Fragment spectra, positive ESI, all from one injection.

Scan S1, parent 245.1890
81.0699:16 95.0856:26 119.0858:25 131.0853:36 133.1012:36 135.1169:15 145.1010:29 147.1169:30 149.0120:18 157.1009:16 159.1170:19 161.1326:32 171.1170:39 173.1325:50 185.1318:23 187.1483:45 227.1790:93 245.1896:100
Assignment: Composition C17H25O+; not identified further. Confidence 1.00. Eluted at 4.4 min.
Fragment ions: m/z 245.1896 C17H25O+ precursor; m/z 227.1790 C17H23+ (H2O lost); m/z 187.1483 C14H19+ (C3H6O lost); m/z 185.1318 C14H17+ (C3H8O lost); m/z 173.1325 C13H17+ (C4H8O lost); m/z 171.1170 C13H15+ (C4H10O lost); m/z 161.1326 C12H17+ (C5H8O lost); m/z 159.1170 C12H15+ (C5H10O lost); m/z 157.1009 C12H13+ (C5H12O lost); m/z 147.1169 C11H15+ (C6H10O lost); m/z 145.1010 C11H13+ (C6H12O lost); m/z 135.1169 C10H15+ (C7H10O lost); m/z 133.1012 C10H13+ (C7H12O lost); m/z 131.0853 C10H11+ (C7H14O lost); m/z 119.0858 C9H11+ (C8H14O lost); m/z 95.0856 C7H11+ (C10H14O lost); m/z 81.0699 C6H9+ (C11H16O lost)

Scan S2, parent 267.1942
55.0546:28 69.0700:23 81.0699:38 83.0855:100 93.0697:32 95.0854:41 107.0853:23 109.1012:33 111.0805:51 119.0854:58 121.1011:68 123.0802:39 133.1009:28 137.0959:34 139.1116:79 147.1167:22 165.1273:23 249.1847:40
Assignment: Composition C16H27O3+; not identified further. Confidence 0.99. Eluted at 4.4 min.
Fragment ions: m/z 249.1847 C16H25O2+ (H2O lost); m/z 165.1273 C11H17O+ (C5H10O2 lost); m/z 147.1167 C11H15+ (C5H12O3 lost); m/z 139.1116 C9H15O+ (C7H12O2 lost); m/z 137.0959 C9H13O+ (C7H14O2 lost); m/z 133.1009 C10H13+ (C6H14O3 lost); m/z 123.0802 C8H11O+ (C8H16O2 lost); m/z 121.1011 C9H13+ (C7H14O3 lost); m/z 119.0854 C9H11+ (C7H16O3 lost); m/z 111.0805 C7H11O+ (C9H16O2 lost); m/z 109.1012 C8H13+ (C8H14O3 lost); m/z 107.0853 C8H11+ (C8H16O3 lost); m/z 95.0854 C7H11+ (C9H16O3 lost); m/z 93.0697 C7H9+ (C9H18O3 lost); m/z 83.0855 C6H11+ (C10H16O3 lost); m/z 81.0699 C6H9+ (C10H18O3 lost); m/z 69.0700 C5H9+ (C11H18O3 lost); m/z 55.0546 C4H7+

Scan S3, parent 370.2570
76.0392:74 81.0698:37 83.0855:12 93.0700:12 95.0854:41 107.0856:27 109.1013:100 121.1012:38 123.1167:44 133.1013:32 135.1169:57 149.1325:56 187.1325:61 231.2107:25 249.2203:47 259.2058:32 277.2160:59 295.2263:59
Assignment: Composition C20H36NO5+; not identified further. Class: Carboxylic acids and derivatives. Confidence 0.99. Eluted at 4.4 min.
Fragment ions: m/z 295.2263 C18H31O3+ (C2H5NO2 lost); m/z 277.2160 C18H29O2+ (C2H7NO3 lost); m/z 259.2058 C18H27O+ (C2H9NO4 lost); m/z 249.2203 C17H29O+ (C3H7NO4 lost); m/z 231.2107 C17H27+ (C3H9NO5 lost); m/z 187.1325 C10H19O3+ (C10H17NO2 lost); m/z 149.1325 C11H17+; m/z 135.1169 C10H15+; m/z 133.1013 C10H13+; m/z 123.1167 C9H15+; m/z 121.1012 C9H13+; m/z 109.1013 C8H13+; m/z 107.0856 C8H11+; m/z 95.0854 C7H11+; m/z 93.0700 C7H9+; m/z 83.0855 C6H11+; m/z 81.0698 C6H9+; m/z 76.0392 C2H6NO2+

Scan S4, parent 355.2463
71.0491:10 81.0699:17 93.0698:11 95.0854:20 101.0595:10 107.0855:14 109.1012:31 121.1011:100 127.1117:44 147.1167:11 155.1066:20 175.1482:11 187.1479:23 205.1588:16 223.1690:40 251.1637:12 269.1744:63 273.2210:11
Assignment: Likely formula C20H34O5 ([M+H]+, ion C20H35O5+). Confidence 0.82. Eluted at 4.4 min.
Candidates for C20H34O5 [M+H]+, with the chance of each: 0.08 CCC1OC(=O)C(C)C(O)C(C)C(O)C(C)CCC(=O)C(C)=CC1C; 0.04 CCC1OC(=O)C(C)C(O)CC(O)C(C)CC(C)C(=O)C(C)=CC1C; 0.88 none of these
Fragment ions: m/z 273.2210 C19H29O+ (CH6O4 lost); m/z 269.1744 C15H25O4+ (C5H10O lost); m/z 251.1637 C15H23O3+ (C5H12O2 lost); m/z 223.1690 C14H23O2+ (C6H12O3 lost); m/z 205.1588 C14H21O+ (C6H14O4 lost); m/z 187.1479 C14H19+ (C6H16O5 lost); m/z 175.1482 C13H19+ (C7H16O5 lost); m/z 155.1066 C9H15O2+; m/z 147.1167 C11H15+; m/z 127.1117 C8H15O+; m/z 121.1011 C9H13+; m/z 109.1012 C8H13+; m/z 107.0855 C8H11+; m/z 101.0595 C5H9O2+; m/z 95.0854 C7H11+; m/z 93.0698 C7H9+; m/z 81.0699 C6H9+; m/z 71.0491 C4H7O+

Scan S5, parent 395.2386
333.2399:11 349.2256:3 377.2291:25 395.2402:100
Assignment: Composition C20H36NaO6+; not identified further. Confidence 0.92. Eluted at 4.4 min.
Fragment ions: m/z 395.2402 C20H36NaO6+ precursor; m/z 377.2291 C20H34NaO5+ (H2O lost); m/z 333.2399 C19H34NaO3+ (CH2O3 lost)

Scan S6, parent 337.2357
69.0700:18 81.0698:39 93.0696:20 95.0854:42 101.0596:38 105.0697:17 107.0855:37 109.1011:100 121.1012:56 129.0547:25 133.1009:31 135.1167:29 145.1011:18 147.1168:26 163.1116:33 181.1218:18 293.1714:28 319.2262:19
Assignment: Composition C20H33O4+; not identified further. Confidence 1.00. Eluted at 4.4 min.
Fragment ions: m/z 319.2262 C20H31O3+ (H2O lost); m/z 181.1218 C11H17O2+ (C9H16O2 lost); m/z 163.1116 C11H15O+ (C9H18O3 lost); m/z 147.1168 C11H15+ (C9H18O4 lost); m/z 145.1011 C11H13+ (C9H20O4 lost); m/z 135.1167 C10H15+; m/z 133.1009 C10H13+; m/z 129.0547 C6H9O3+; m/z 121.1012 C9H13+; m/z 109.1011 C8H13+; m/z 107.0855 C8H11+; m/z 105.0697 C8H9+; m/z 101.0596 C5H9O2+; m/z 95.0854 C7H11+; m/z 93.0696 C7H9+; m/z 81.0698 C6H9+; m/z 69.0700 C5H9+

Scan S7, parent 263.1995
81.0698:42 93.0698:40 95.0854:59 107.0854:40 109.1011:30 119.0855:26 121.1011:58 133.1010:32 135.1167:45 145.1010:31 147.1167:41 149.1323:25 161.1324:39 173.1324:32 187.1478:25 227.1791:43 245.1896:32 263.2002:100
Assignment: Composition C17H27O2+; not identified further. Confidence 1.00. Eluted at 4.4 min.
Fragment ions: m/z 263.2002 C17H27O2+ precursor; m/z 245.1896 C17H25O+ (H2O lost); m/z 227.1791 C17H23+ (2 H2O lost); m/z 187.1478 C14H19+ (C3H8O2 lost); m/z 173.1324 C13H17+ (C4H10O2 lost); m/z 161.1324 C12H17+ (C5H10O2 lost); m/z 149.1323 C11H17+ (C6H10O2 lost); m/z 147.1167 C11H15+ (C6H12O2 lost); m/z 145.1010 C11H13+ (C6H14O2 lost); m/z 135.1167 C10H15+ (C7H12O2 lost); m/z 133.1010 C10H13+ (C7H14O2 lost); m/z 121.1011 C9H13+ (C8H14O2 lost); m/z 119.0855 C9H11+ (C8H16O2 lost); m/z 109.1011 C8H13+ (C9H14O2 lost); m/z 107.0854 C8H11+ (C9H16O2 lost); m/z 95.0854 C7H11+ (C10H16O2 lost); m/z 93.0698 C7H9+ (C10H18O2 lost); m/z 81.0698 C6H9+ (C11H18O2 lost)

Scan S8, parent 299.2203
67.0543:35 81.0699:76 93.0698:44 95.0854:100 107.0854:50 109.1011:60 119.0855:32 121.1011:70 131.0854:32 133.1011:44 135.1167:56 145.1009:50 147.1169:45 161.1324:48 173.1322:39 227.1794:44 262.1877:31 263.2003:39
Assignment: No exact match. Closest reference: 8-hydroxy-8-(3-octyloxiran-2-yl)octanoic acid, CCCCCCCCC1OC1C(O)CCCCCCC(=O)O ([M+H]+ 315.2530), shifted by -16.0313 (-CH4). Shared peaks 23, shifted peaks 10. Likely C17H30O4, observed as [M+H]+. The link is tentative. Eluted at 4.5 min.
Fragment ions: m/z 263.2003 C17H27O2+ (2 H2O lost); m/z 227.1794 C17H23+ (H8O4 lost); m/z 161.1324 C12H17+ (C5H14O4 lost); m/z 147.1169 C11H15+ (C6H16O4 lost); m/z 145.1009 C11H13+ (C6H18O4 lost); m/z 135.1167 C10H15+ (C7H16O4 lost); m/z 133.1011 C10H13+ (C7H18O4 lost); m/z 131.0854 C10H11+ (C7H20O4 lost); m/z 121.1011 C9H13+ (C8H18O4 lost); m/z 119.0855 C9H11+ (C8H20O4 lost); m/z 109.1011 C8H13+ (C9H18O4 lost); m/z 107.0854 C8H11+ (C9H20O4 lost); m/z 95.0854 C7H11+; m/z 93.0698 C7H9+; m/z 81.0699 C6H9+; m/z 67.0543 C5H7+

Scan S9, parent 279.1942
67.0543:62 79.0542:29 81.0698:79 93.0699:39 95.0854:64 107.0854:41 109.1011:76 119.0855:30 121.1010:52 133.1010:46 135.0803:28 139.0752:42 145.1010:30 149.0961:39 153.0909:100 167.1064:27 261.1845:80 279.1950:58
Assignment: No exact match. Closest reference: FA 18:2;O3 ([M+H-2H2O]+ 293.2111), shifted by -14.0157 (-CH2). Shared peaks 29, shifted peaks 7. Ion formula C17H27O3+. Treat the relationship as a lead only. Eluted at 4.5 min.
Fragment ions: m/z 279.1950 C17H27O3+ precursor; m/z 261.1845 C17H25O2+ (H2O lost); m/z 149.0961 C10H13O+ (C7H14O2 lost); m/z 145.1010 C11H13+ (C6H14O3 lost); m/z 135.0803 C9H11O+ (C8H16O2 lost); m/z 133.1010 C10H13+ (C7H14O3 lost); m/z 121.1010 C9H13+ (C8H14O3 lost); m/z 119.0855 C9H11+ (C8H16O3 lost); m/z 109.1011 C8H13+ (C9H14O3 lost); m/z 107.0854 C8H11+ (C9H16O3 lost); m/z 95.0854 C7H11+ (C10H16O3 lost); m/z 93.0699 C7H9+ (C10H18O3 lost); m/z 81.0698 C6H9+ (C11H18O3 lost); m/z 79.0542 C6H7+; m/z 67.0543 C5H7+

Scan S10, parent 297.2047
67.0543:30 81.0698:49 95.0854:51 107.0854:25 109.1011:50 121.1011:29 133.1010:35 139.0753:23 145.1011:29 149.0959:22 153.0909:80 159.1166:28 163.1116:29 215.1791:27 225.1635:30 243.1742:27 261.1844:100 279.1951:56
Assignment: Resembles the [M+H-H2O]+ spectrum of FA 18:2;O3 (m/z 311.2217); the precursor differs by -CH2. 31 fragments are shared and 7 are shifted. Ion formula C17H29O4+. The formula is firmer than the structure. Eluted at 4.5 min.
Fragment ions: m/z 279.1951 C17H27O3+ (H2O lost); m/z 261.1844 C17H25O2+ (2 H2O lost); m/z 243.1742 C17H23O+ (3 H2O lost); m/z 225.1635 C17H21+ (H8O4 lost); m/z 215.1791 C16H23+ (CH6O4 lost); m/z 163.1116 C11H15O+ (C6H14O3 lost); m/z 159.1166 C12H15+ (C5H14O4 lost); m/z 149.0959 C10H13O+ (C7H16O3 lost); m/z 145.1011 C11H13+ (C6H16O4 lost); m/z 133.1010 C10H13+ (C7H16O4 lost); m/z 121.1011 C9H13+ (C8H16O4 lost); m/z 109.1011 C8H13+ (C9H16O4 lost); m/z 107.0854 C8H11+ (C9H18O4 lost); m/z 95.0854 C7H11+; m/z 81.0698 C6H9+; m/z 67.0543 C5H7+

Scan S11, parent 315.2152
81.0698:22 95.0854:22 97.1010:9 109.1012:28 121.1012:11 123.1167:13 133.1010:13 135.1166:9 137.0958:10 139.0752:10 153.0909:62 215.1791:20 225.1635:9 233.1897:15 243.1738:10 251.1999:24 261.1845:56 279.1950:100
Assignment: Likely formula C17H30O5 ([M+H]+, ion C17H31O5+). Confidence 0.87. Eluted at 4.5 min.
Candidates for C17H30O5 [M+H]+, with the chance of each: 0.20 9-oxoheptadecanedioic acid, O=C(O)CCCCCCCC(=O)CCCCCCCC(=O)O; 0.04 O=C(O)CCCCCCCCC(=O)CCCCCCC(=O)O (in silico); 0.76 none of these
Fragment ions: m/z 279.1950 C17H27O3+ (2 H2O lost); m/z 261.1845 C17H25O2+ (3 H2O lost); m/z 251.1999 C16H27O2+ (CH2O2 + H2O lost); m/z 243.1738 C17H23O+ (H8O4 lost); m/z 233.1897 C16H25O+ (CH6O4 lost); m/z 225.1635 C17H21+ (H10O5 lost); m/z 215.1791 C16H23+ (CH8O5 lost); m/z 153.0909 C9H13O2+ (C8H18O3 lost); m/z 139.0752 C8H11O2+ (C9H20O3 lost); m/z 137.0958 C9H13O+ (C8H18O4 lost); m/z 135.1166 C10H15+ (C7H16O5 lost); m/z 133.1010 C10H13+ (C7H18O5 lost); m/z 123.1167 C9H15+ (C8H16O5 lost); m/z 121.1012 C9H13+ (C8H18O5 lost); m/z 109.1012 C8H13+; m/z 97.1010 C7H13+; m/z 95.0854 C7H11+; m/z 81.0698 C6H9+

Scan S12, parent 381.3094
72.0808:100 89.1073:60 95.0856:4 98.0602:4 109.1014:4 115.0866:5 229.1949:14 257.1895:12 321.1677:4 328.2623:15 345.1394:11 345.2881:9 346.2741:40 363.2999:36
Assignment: Likely formula C22H40N2O3 ([M+H]+, ion C22H41N2O3+). Confidence 0.80. Eluted at 4.5 min.
Candidates for C22H40N2O3 [M+H]+, with the chance of each: 0.11 CCCCCC(O)C=CC1CCC(=O)C1CCCCC(=O)NCCCCN (in silico); 0.89 none of these
Fragment ions: m/z 363.2999 C22H39N2O2+ (H2O lost); m/z 346.2741 C22H36NO2+ (H2O + NH3 lost); m/z 328.2623 C22H34NO+ (2 H2O + NH3 lost); m/z 115.0866 C5H11N2O+; m/z 109.1014 C8H13+; m/z 98.0602 C5H8NO+; m/z 95.0856 C7H11+; m/z 89.1073 C4H13N2+; m/z 72.0808 C4H10N+

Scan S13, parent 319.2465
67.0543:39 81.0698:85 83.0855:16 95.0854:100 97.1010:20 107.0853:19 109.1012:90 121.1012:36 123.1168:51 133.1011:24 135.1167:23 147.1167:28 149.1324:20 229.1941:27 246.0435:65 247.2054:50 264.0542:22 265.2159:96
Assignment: Likely formula C17H34O5 ([M+H]+, ion C17H35O5+). Class: Fatty Acyls. Confidence 0.94. Eluted at 4.5 min.
Fragment ions: m/z 265.2159 C17H29O2+ (3 H2O lost); m/z 247.2054 C17H27O+ (H8O4 lost); m/z 229.1941 C17H25+ (H10O5 lost); m/z 149.1324 C11H17+ (C6H18O5 lost); m/z 147.1167 C11H15+ (C6H20O5 lost); m/z 135.1167 C10H15+ (C7H20O5 lost); m/z 133.1011 C10H13+ (C7H22O5 lost); m/z 123.1168 C9H15+ (C8H20O5 lost); m/z 121.1012 C9H13+ (C8H22O5 lost); m/z 109.1012 C8H13+; m/z 107.0853 C8H11+; m/z 97.1010 C7H13+; m/z 95.0854 C7H11+; m/z 83.0855 C6H11+; m/z 81.0698 C6H9+; m/z 67.0543 C5H7+

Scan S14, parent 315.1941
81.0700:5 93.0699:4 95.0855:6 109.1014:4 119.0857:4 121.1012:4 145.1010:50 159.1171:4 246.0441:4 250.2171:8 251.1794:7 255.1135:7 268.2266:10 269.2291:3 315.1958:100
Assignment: Composition C20H27O3+; not identified further. Confidence 0.99. Eluted at 4.5 min.
Fragment ions: m/z 315.1958 C20H27O3+ precursor; m/z 251.1794 C19H23+ (CH2O2 + H2O lost); m/z 159.1171 C12H15+ (C8H12O3 lost); m/z 145.1010 C11H13+ (C9H14O3 lost); m/z 121.1012 C9H13+ (C11H14O3 lost); m/z 119.0857 C9H11+ (C11H16O3 lost); m/z 109.1014 C8H13+; m/z 95.0855 C7H11+; m/z 93.0699 C7H9+; m/z 81.0700 C6H9+

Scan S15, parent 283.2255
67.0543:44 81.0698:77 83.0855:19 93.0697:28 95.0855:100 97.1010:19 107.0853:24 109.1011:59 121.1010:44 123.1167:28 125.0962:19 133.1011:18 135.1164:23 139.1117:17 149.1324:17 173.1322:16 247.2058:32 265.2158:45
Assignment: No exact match. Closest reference: FA 18:2;O ([M+H]+ 297.2424), shifted by -14.0157 (-CH2). (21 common, 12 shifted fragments) So [M+H]+ of C17H30O3. Probably one CH2 fewer (demethylated form or lower homolog); the site is not known. The link is tentative. Eluted at 4.5 min.
Fragment ions: m/z 265.2158 C17H29O2+ (H2O lost); m/z 247.2058 C17H27O+ (2 H2O lost); m/z 149.1324 C11H17+ (C6H14O3 lost); m/z 139.1117 C9H15O+ (C8H16O2 lost); m/z 135.1164 C10H15+ (C7H16O3 lost); m/z 133.1011 C10H13+ (C7H18O3 lost); m/z 125.0962 C8H13O+ (C9H18O2 lost); m/z 123.1167 C9H15+ (C8H16O3 lost); m/z 121.1010 C9H13+ (C8H18O3 lost); m/z 109.1011 C8H13+ (C9H18O3 lost); m/z 107.0853 C8H11+ (C9H20O3 lost); m/z 97.1010 C7H13+ (C10H18O3 lost); m/z 95.0855 C7H11+ (C10H20O3 lost); m/z 93.0697 C7H9+ (C10H22O3 lost); m/z 83.0855 C6H11+; m/z 81.0698 C6H9+; m/z 67.0543 C5H7+

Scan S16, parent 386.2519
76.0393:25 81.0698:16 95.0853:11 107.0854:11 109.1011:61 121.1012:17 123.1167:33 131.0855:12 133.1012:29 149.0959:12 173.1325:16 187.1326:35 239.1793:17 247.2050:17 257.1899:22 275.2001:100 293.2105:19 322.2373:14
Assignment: Likely formula C20H35NO6 ([M+H]+, ion C20H36NO6+). Confidence 0.92. Eluted at 4.5 min.
Fragment ions: m/z 322.2373 C19H32NO3+ (CH2O2 + H2O lost); m/z 293.2105 C18H29O3+ (C2H7NO3 lost); m/z 275.2001 C18H27O2+ (C2H9NO4 lost); m/z 257.1899 C18H25O+ (C2H11NO5 lost); m/z 247.2050 C17H27O+ (C3H9NO5 lost); m/z 239.1793 C18H23+ (C2H13NO6 lost); m/z 187.1326 C10H19O3+ (C10H17NO3 lost); m/z 173.1325 C13H17+; m/z 149.0959 C10H13O+; m/z 133.1012 C10H13+; m/z 131.0855 C10H11+; m/z 123.1167 C9H15+; m/z 121.1012 C9H13+; m/z 109.1011 C8H13+; m/z 107.0854 C8H11+; m/z 95.0853 C7H11+; m/z 81.0698 C6H9+; m/z 76.0393 C2H6NO2+

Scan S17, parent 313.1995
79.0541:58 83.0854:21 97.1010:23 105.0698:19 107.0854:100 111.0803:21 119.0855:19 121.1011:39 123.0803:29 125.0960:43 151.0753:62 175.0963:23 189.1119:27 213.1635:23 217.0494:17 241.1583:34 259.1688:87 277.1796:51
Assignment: Likely formula C17H28O5 ([M+H]+, ion C17H29O5+). Confidence 0.71. Eluted at 4.6 min.
Fragment ions: m/z 277.1796 C17H25O3+ (2 H2O lost); m/z 259.1688 C17H23O2+ (3 H2O lost); m/z 241.1583 C17H21O+ (H8O4 lost); m/z 213.1635 C16H21+ (CH8O5 lost); m/z 189.1119 C9H17O4+ (C8H12O lost); m/z 175.0963 C8H15O4+ (C9H14O lost); m/z 151.0753 C9H11O2+ (C8H18O3 lost); m/z 125.0960 C8H13O+ (C9H16O4 lost); m/z 123.0803 C8H11O+ (C9H18O4 lost); m/z 121.1011 C9H13+ (C8H16O5 lost); m/z 119.0855 C9H11+ (C8H18O5 lost); m/z 111.0803 C7H11O+; m/z 107.0854 C8H11+; m/z 105.0698 C8H9+; m/z 97.1010 C7H13+; m/z 83.0854 C6H11+; m/z 79.0541 C6H7+

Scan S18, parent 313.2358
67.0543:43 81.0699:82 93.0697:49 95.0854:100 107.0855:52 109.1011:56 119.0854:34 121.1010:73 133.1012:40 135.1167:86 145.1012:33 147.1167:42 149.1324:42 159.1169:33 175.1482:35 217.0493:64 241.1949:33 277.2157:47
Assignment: Composition C18H33O4+; not identified further. Confidence 1.00. Eluted at 4.6 min.
Fragment ions: m/z 277.2157 C18H29O2+ (2 H2O lost); m/z 241.1949 C18H25+ (H8O4 lost); m/z 159.1169 C12H15+ (C6H18O4 lost); m/z 149.1324 C11H17+ (C7H16O4 lost); m/z 147.1167 C11H15+ (C7H18O4 lost); m/z 145.1012 C11H13+ (C7H20O4 lost); m/z 135.1167 C10H15+ (C8H18O4 lost); m/z 133.1012 C10H13+ (C8H20O4 lost); m/z 121.1010 C9H13+ (C9H20O4 lost); m/z 119.0854 C9H11+ (C9H22O4 lost); m/z 109.1011 C8H13+; m/z 107.0855 C8H11+; m/z 95.0854 C7H11+; m/z 93.0697 C7H9+; m/z 81.0699 C6H9+; m/z 67.0543 C5H7+

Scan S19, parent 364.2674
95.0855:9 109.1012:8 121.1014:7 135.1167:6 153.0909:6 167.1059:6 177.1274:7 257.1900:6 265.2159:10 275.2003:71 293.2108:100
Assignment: Likely formula C18H34O6 ([M+NH4]+, ion C18H38NO6+). Confidence 0.97. Eluted at 4.7 min.
Candidates for C18H34O6 [M+NH4]+, with the chance of each: 0.30 Phloionic acid, O=C(O)CCCCCCCC(O)C(O)CCCCCCCC(=O)O; 0.70 none of these
Fragment ions: m/z 293.2108 C18H29O3+ (H9NO3 lost); m/z 275.2003 C18H27O2+ (H11NO4 lost); m/z 265.2159 C17H29O2+ (CH9NO4 lost); m/z 177.1274 C12H17O+ (C6H21NO5 lost); m/z 167.1059 C10H15O2+ (C8H23NO4 lost); m/z 153.0909 C9H13O2+; m/z 135.1167 C10H15+; m/z 121.1014 C9H13+; m/z 109.1012 C8H13+; m/z 95.0855 C7H11+

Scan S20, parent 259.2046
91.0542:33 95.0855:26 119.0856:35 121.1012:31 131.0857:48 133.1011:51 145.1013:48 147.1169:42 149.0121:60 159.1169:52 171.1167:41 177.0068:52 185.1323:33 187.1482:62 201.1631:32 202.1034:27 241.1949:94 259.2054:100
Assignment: Composition C18H27O+; not identified further. Confidence 1.00. Eluted at 4.8 min.
Fragment ions: m/z 259.2054 C18H27O+ precursor; m/z 241.1949 C18H25+ (H2O lost); m/z 201.1631 C15H21+ (C3H6O lost); m/z 187.1482 C14H19+ (C4H8O lost); m/z 185.1323 C14H17+ (C4H10O lost); m/z 171.1167 C13H15+ (C5H12O lost); m/z 159.1169 C12H15+ (C6H12O lost); m/z 147.1169 C11H15+ (C7H12O lost); m/z 145.1013 C11H13+ (C7H14O lost); m/z 133.1011 C10H13+ (C8H14O lost); m/z 131.0857 C10H11+ (C8H16O lost); m/z 121.1012 C9H13+ (C9H14O lost); m/z 119.0856 C9H11+ (C9H16O lost); m/z 95.0855 C7H11+ (C11H16O lost); m/z 91.0542 C7H7+ (C11H20O lost)

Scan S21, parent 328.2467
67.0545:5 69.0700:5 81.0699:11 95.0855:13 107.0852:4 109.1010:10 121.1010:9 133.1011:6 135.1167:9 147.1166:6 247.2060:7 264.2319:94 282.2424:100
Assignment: Composition C18H34NO4+; not identified further. Confidence 1.00. Eluted at 4.8 min.
Candidates for C18H33NO4 [M+H]+, with the chance of each: 0.14 NC(CCCCCCC=CCCCCCCCC(=O)O)C(=O)O (in silico); 0.86 none of these
Fragment ions: m/z 282.2424 C17H32NO2+ (CH2O2 lost); m/z 264.2319 C17H30NO+ (CH2O2 + H2O lost); m/z 247.2060 C17H27O+ (CH7NO3 lost); m/z 147.1166 C11H15+ (C7H19NO4 lost); m/z 135.1167 C10H15+ (C8H19NO4 lost); m/z 133.1011 C10H13+ (C8H21NO4 lost); m/z 121.1010 C9H13+; m/z 109.1010 C8H13+; m/z 107.0852 C8H11+; m/z 95.0855 C7H11+; m/z 81.0699 C6H9+; m/z 69.0700 C5H9+; m/z 67.0545 C5H7+

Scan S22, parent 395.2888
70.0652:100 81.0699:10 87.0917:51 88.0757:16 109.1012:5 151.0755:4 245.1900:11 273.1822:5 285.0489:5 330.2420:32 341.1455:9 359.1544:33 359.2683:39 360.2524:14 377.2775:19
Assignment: Likely formula C22H38N2O4 ([M+H]+, ion C22H39N2O4+). Confidence 0.81. Eluted at 4.8 min.
Fragment ions: m/z 360.2524 C22H34NO3+ (H2O + NH3 lost); m/z 359.2683 C22H35N2O2+ (2 H2O lost); m/z 330.2420 C21H32NO2+ (CH7NO2 lost); m/z 245.1900 C17H25O+ (C5H14N2O3 lost); m/z 151.0755 C9H11O2+; m/z 109.1012 C8H13+; m/z 88.0757 C4H10NO+; m/z 87.0917 C4H11N2+; m/z 81.0699 C6H9+; m/z 70.0652 C4H8N+

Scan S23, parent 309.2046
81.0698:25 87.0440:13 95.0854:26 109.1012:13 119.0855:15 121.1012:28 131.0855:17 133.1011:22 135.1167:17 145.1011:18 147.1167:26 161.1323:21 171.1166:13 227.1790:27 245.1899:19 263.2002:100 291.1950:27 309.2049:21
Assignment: Tentative composition C18H29O4+. Confidence 0.85. Eluted at 4.8 min.
Fragment ions: m/z 309.2049 C18H29O4+ precursor; m/z 291.1950 C18H27O3+ (H2O lost); m/z 263.2002 C17H27O2+ (CH2O2 lost); m/z 245.1899 C17H25O+ (CH2O2 + H2O lost); m/z 227.1790 C17H23+ (CH6O4 lost); m/z 161.1323 C12H17+ (C6H12O4 lost); m/z 147.1167 C11H15+ (C7H14O4 lost); m/z 145.1011 C11H13+ (C7H16O4 lost); m/z 135.1167 C10H15+ (C8H14O4 lost); m/z 133.1011 C10H13+ (C8H16O4 lost); m/z 131.0855 C10H11+ (C8H18O4 lost); m/z 121.1012 C9H13+ (C9H16O4 lost); m/z 119.0855 C9H11+ (C9H18O4 lost); m/z 109.1012 C8H13+; m/z 95.0854 C7H11+; m/z 87.0440 C4H7O2+; m/z 81.0698 C6H9+

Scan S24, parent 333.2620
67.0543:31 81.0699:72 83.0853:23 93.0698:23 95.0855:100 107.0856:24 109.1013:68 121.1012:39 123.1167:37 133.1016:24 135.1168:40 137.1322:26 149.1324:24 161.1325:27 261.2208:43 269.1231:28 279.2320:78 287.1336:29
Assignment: Likely formula C18H36O5 ([M+H]+, ion C18H37O5+). Confidence 0.95. Eluted at 4.8 min.
Candidates for C18H36O5 [M+H]+, with the chance of each: 0.05 CCCCCC(O)C(O)CC(O)CCCCCCCCC(=O)O (in silico); 0.04 9,10,13-trihydroxystearic acid, CCCCCC(O)CCC(O)C(O)CCCCCCCC(=O)O; 0.03 9,12,13-trihydroxyoctadecanoic acid, CCCCCC(O)C(O)CCC(O)CCCCCCCC(=O)O (in silico); 0.88 none of these
Fragment ions: m/z 279.2320 C18H31O2+ (3 H2O lost); m/z 261.2208 C18H29O+ (H8O4 lost); m/z 161.1325 C12H17+ (C6H20O5 lost); m/z 149.1324 C11H17+ (C7H20O5 lost); m/z 137.1322 C10H17+ (C8H20O5 lost); m/z 135.1168 C10H15+ (C8H22O5 lost); m/z 133.1016 C10H13+; m/z 123.1167 C9H15+; m/z 121.1012 C9H13+; m/z 109.1013 C8H13+; m/z 107.0856 C8H11+; m/z 95.0855 C7H11+; m/z 93.0698 C7H9+; m/z 83.0853 C6H11+; m/z 81.0699 C6H9+; m/z 67.0543 C5H7+

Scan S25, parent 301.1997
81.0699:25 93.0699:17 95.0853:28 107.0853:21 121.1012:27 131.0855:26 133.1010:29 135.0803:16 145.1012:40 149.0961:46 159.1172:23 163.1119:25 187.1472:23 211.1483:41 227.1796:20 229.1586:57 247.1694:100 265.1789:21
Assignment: Likely formula C16H28O5 ([M+H]+, ion C16H29O5+). Confidence 0.83. Eluted at 4.9 min.
Fragment ions: m/z 265.1789 C16H25O3+ (2 H2O lost); m/z 247.1694 C16H23O2+ (3 H2O lost); m/z 229.1586 C16H21O+ (H8O4 lost); m/z 211.1483 C16H19+ (H10O5 lost); m/z 187.1472 C14H19+ (C2H10O5 lost); m/z 163.1119 C11H15O+ (C5H14O4 lost); m/z 159.1172 C12H15+ (C4H14O5 lost); m/z 149.0961 C10H13O+ (C6H16O4 lost); m/z 145.1012 C11H13+ (C5H16O5 lost); m/z 135.0803 C9H11O+ (C7H18O4 lost); m/z 133.1010 C10H13+ (C6H16O5 lost); m/z 131.0855 C10H11+ (C6H18O5 lost); m/z 121.1012 C9H13+ (C7H16O5 lost); m/z 107.0853 C8H11+ (C8H18O5 lost); m/z 95.0853 C7H11+; m/z 93.0699 C7H9+; m/z 81.0699 C6H9+

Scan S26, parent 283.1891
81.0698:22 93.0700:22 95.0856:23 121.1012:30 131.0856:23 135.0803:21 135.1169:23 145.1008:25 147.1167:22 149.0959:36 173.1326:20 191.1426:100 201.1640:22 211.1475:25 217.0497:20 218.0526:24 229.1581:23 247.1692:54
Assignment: Likely formula C16H26O4 ([M+H]+, ion C16H27O4+). Confidence 0.89. Eluted at 4.9 min.
Fragment ions: m/z 247.1692 C16H23O2+ (2 H2O lost); m/z 229.1581 C16H21O+ (3 H2O lost); m/z 211.1475 C16H19+ (H8O4 lost); m/z 201.1640 C15H21+ (CH6O4 lost); m/z 191.1426 C13H19O+ (C3H8O3 lost); m/z 173.1326 C13H17+ (C3H10O4 lost); m/z 149.0959 C10H13O+ (C6H14O3 lost); m/z 147.1167 C11H15+ (C5H12O4 lost); m/z 145.1008 C11H13+ (C5H14O4 lost); m/z 135.1169 C10H15+ (C6H12O4 lost); m/z 135.0803 C9H11O+ (C7H16O3 lost); m/z 131.0856 C10H11+ (C6H16O4 lost); m/z 121.1012 C9H13+ (C7H14O4 lost); m/z 95.0856 C7H11+ (C9H16O4 lost); m/z 93.0700 C7H9+ (C9H18O4 lost); m/z 81.0698 C6H9+

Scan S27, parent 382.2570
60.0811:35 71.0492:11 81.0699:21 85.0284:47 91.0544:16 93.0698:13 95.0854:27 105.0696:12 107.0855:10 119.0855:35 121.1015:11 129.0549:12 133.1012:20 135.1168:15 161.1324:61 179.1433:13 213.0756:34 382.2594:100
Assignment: acylcarnitine; CAR 14:3;O; C21H35NO5; [M+H]+. Eluted at 4.9 min.
Fragment ions: m/z 382.2594 C21H36NO5+ precursor; m/z 213.0756 C10H13O5+ (C11H23N lost); m/z 179.1433 C12H19O+; m/z 161.1324 C12H17+; m/z 135.1168 C10H15+; m/z 133.1012 C10H13+; m/z 129.0549 C6H9O3+; m/z 121.1015 C9H13+; m/z 119.0855 C9H11+; m/z 107.0855 C8H11+; m/z 105.0696 C8H9+; m/z 95.0854 C7H11+; m/z 93.0698 C7H9+; m/z 91.0544 C7H7+; m/z 85.0284 C4H5O2+; m/z 81.0699 C6H9+; m/z 71.0492 C4H7O+; m/z 60.0811 C3H10N+

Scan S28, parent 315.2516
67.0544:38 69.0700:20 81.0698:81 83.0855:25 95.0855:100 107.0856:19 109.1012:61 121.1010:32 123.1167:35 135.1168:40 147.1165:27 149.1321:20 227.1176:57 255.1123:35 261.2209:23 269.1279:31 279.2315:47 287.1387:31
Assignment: Composition C18H35O4+; not identified further. This ion alone may not settle the call. Confidence 0.94. Eluted at 4.9 min.
Fragment ions: m/z 279.2315 C18H31O2+ (2 H2O lost); m/z 261.2209 C18H29O+ (3 H2O lost); m/z 149.1321 C11H17+ (C7H18O4 lost); m/z 147.1165 C11H15+ (C7H20O4 lost); m/z 135.1168 C10H15+ (C8H20O4 lost); m/z 123.1167 C9H15+ (C9H20O4 lost); m/z 121.1010 C9H13+ (C9H22O4 lost); m/z 109.1012 C8H13+; m/z 107.0856 C8H11+; m/z 95.0855 C7H11+; m/z 83.0855 C6H11+; m/z 81.0698 C6H9+; m/z 69.0700 C5H9+; m/z 67.0544 C5H7+

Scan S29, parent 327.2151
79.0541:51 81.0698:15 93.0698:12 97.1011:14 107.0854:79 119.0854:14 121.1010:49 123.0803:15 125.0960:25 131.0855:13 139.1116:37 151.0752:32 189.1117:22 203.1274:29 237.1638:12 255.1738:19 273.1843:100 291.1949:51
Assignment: Composition C18H31O5+; not identified further. Confidence 1.00. Eluted at 4.9 min.
Fragment ions: m/z 291.1949 C18H27O3+ (2 H2O lost); m/z 273.1843 C18H25O2+ (3 H2O lost); m/z 255.1738 C18H23O+ (H8O4 lost); m/z 237.1638 C18H21+ (H10O5 lost); m/z 203.1274 C10H19O4+ (C8H12O lost); m/z 189.1117 C9H17O4+ (C9H14O lost); m/z 151.0752 C9H11O2+ (C9H20O3 lost); m/z 139.1116 C9H15O+ (C9H16O4 lost); m/z 131.0855 C10H11+ (C8H20O5 lost); m/z 125.0960 C8H13O+; m/z 123.0803 C8H11O+; m/z 121.1010 C9H13+; m/z 119.0854 C9H11+; m/z 107.0854 C8H11+; m/z 97.1011 C7H13+; m/z 93.0698 C7H9+; m/z 81.0698 C6H9+; m/z 79.0541 C6H7+

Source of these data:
Species: Varecia variegata
Acquired on: Q Exactive
Preparation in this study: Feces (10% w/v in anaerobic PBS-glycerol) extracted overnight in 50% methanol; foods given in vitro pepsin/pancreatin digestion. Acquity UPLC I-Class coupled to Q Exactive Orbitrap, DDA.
Run details: material: feces; extract: 50% methanol; method: LC-MS/MS, Q Exactive, DDA
Project: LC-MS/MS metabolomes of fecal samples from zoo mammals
Tags: Feces
